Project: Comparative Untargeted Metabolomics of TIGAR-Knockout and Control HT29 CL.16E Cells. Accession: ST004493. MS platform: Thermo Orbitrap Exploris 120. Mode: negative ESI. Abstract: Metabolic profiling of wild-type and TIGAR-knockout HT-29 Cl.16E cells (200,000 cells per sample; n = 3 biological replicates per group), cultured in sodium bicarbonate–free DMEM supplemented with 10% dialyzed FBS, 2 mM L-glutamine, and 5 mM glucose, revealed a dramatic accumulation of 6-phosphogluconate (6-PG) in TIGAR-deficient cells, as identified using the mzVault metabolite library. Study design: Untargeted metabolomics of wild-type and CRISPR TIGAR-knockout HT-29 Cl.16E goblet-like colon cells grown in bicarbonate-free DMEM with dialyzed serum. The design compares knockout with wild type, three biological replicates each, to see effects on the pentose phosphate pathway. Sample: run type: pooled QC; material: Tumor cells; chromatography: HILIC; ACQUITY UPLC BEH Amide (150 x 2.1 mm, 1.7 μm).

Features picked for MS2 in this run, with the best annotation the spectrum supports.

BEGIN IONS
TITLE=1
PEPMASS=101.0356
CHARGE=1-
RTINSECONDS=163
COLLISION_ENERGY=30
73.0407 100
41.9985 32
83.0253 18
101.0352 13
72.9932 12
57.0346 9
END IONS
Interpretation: The ion is C3H5N2O2-. Class: Carboxylic acids and derivatives.

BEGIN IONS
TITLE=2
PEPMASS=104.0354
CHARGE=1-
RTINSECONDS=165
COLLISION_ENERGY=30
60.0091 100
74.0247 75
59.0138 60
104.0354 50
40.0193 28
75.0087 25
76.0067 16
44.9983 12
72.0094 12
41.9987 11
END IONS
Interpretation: C3H6NO3-; most likely C3H7NO3 as [M-H]-. No structure assigned.

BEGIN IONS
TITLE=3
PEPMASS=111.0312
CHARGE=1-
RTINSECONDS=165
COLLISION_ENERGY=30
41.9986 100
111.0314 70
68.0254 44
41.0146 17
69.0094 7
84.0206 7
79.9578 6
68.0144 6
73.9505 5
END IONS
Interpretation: The ion is C3H3N4O-.

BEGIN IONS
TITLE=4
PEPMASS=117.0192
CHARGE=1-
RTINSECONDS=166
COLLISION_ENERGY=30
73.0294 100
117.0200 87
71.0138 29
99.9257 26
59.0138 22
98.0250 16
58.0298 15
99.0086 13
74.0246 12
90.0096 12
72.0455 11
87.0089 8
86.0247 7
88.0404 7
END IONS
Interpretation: The ion is C4H5O4-.

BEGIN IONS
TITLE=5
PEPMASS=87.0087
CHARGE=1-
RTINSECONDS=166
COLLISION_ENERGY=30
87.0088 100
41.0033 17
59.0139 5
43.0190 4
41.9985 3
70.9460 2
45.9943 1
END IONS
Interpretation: The ion is C3H3O3-.

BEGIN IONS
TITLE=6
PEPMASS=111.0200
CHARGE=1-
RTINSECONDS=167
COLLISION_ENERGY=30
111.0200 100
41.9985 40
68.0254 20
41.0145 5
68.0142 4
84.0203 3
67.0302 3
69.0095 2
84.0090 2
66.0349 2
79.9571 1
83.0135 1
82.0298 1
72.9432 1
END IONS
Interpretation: C4H3N2O2-; most likely C4H4N2O2 as [M-H]-. No structure assigned.
Ranked candidates for C4H4N2O2 [M-H]-: 0.10 Uracil, O=c1cc[nH]c(=O)[nH]1; 0.10 4-hydroxy-1H-pyrimidin-6-one, O=c1cc(O)nc[nH]1; 0.80 other

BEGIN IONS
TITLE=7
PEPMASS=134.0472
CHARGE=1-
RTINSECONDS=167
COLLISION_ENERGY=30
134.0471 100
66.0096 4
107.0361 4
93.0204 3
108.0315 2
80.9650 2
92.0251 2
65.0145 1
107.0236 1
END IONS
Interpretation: C5H4N5-; most likely C5H5N5 as [M-H]-. No structure assigned.

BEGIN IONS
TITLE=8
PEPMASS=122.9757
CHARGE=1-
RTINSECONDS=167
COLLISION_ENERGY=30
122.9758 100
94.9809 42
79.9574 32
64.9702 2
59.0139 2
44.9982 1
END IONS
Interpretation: C2H3O4S-; most likely C2H4O4S as [M-H]-. No structure assigned. Class: Organic sulfonic acids and derivatives.
Ranked candidates for C2H4O4S [M-H]-: 0.48 Sulfoacetaldehyde, O=CCS(=O)(=O)O; 0.04 oxirane-2-sulfonic acid, O=S(=O)(O)C1CO1; 0.48 other

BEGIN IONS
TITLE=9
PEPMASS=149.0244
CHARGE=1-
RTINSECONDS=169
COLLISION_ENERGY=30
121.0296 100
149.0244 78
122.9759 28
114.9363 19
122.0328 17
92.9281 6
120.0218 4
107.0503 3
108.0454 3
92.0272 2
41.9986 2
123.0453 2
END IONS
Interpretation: The ion is C8H5O3-.

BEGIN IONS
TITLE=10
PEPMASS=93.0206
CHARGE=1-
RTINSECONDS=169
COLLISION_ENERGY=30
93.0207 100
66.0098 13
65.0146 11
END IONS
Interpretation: C3HN4-; most likely C3H2N4 as [M-H]-. No structure assigned.
Ranked candidates for C3H2N4 [M-H]-: 0.24 2H-triazole-4-carbonitrile, N#Cc1cn[nH]n1; 0.10 hydrazonomalononitrile, N#CC(C#N)=NN; 0.09 1H-1,2,4-triazole-5-carbonitrile, N#Cc1ncn[nH]1; 0.57 other

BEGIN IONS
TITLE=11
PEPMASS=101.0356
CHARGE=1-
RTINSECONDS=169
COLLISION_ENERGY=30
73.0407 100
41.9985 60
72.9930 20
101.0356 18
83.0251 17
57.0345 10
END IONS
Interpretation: The ion is C3H5N2O2-. Class: Carboxylic acids and derivatives.

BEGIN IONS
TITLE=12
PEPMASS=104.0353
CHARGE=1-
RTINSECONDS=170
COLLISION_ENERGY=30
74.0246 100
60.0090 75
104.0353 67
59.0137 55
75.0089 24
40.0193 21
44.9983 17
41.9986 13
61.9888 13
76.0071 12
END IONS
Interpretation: The ion is C3H6NO3-.

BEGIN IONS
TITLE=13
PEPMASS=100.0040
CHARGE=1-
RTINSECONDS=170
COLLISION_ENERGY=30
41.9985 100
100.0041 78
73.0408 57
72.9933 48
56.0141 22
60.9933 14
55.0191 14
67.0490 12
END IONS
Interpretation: C3H2NO3-; most likely C3H3NO3 as [M-H]-. No structure assigned.
Ranked candidates for C3H3NO3 [M-H]-: 0.07 2,4-Oxazolidinedione, O=C1COC(=O)N1; 0.06 1,3-oxazolidine-2,5-dione, O=C1CNC(=O)O1; 0.06 3-oxoaziridine-2-carboxylic acid, O=C(O)C1NC1=O; 0.04 O=c1cc(O)[nH]o1 (in silico); 0.77 other

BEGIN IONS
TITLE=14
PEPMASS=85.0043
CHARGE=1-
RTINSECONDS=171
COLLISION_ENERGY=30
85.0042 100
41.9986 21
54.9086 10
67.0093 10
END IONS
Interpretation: The ion is C2HN2O2-.

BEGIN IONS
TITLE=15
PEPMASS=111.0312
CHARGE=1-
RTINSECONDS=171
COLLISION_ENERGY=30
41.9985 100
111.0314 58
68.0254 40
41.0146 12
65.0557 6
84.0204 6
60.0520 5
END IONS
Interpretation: The ion is C3H3N4O-.

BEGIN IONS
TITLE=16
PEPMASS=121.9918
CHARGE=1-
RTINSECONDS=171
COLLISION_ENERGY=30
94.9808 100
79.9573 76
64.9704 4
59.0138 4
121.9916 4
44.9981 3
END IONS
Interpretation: C2H4NO3S-; most likely C2H5NO3S as [M-H]-. No structure assigned.
Ranked candidates for C2H5NO3S [M-H]-: 0.10 (methylideneamino) methanesulfonate, C=NOS(C)(=O)=O; 0.03 CS(=O)(=O)OC=N (in silico); 0.87 other

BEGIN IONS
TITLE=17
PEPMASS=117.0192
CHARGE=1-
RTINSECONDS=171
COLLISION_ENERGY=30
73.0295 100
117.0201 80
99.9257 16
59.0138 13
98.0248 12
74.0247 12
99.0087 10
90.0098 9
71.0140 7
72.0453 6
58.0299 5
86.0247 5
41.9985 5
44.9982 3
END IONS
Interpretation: The ion is C4H5O4-.

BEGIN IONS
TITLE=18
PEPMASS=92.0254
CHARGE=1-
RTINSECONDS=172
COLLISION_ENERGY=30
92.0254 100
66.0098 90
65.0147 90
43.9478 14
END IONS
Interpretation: C4H2N3-; most likely C4H3N3 as [M-H]-. No structure assigned.

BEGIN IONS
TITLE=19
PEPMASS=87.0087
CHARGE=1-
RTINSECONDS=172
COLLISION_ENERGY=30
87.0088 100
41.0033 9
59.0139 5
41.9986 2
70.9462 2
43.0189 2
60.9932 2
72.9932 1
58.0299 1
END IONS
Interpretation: The ion is C3H3O3-.

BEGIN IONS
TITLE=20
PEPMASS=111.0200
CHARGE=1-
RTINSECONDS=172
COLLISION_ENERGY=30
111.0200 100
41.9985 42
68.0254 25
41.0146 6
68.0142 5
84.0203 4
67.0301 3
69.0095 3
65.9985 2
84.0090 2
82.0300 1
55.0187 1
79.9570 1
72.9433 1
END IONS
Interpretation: C4H3N2O2-; most likely C4H4N2O2 as [M-H]-. No structure assigned.
Ranked candidates for C4H4N2O2 [M-H]-: 0.19 Uracil, O=c1cc[nH]c(=O)[nH]1; 0.11 4-hydroxy-1H-pyrimidin-6-one, O=c1cc(O)nc[nH]1; 0.70 other
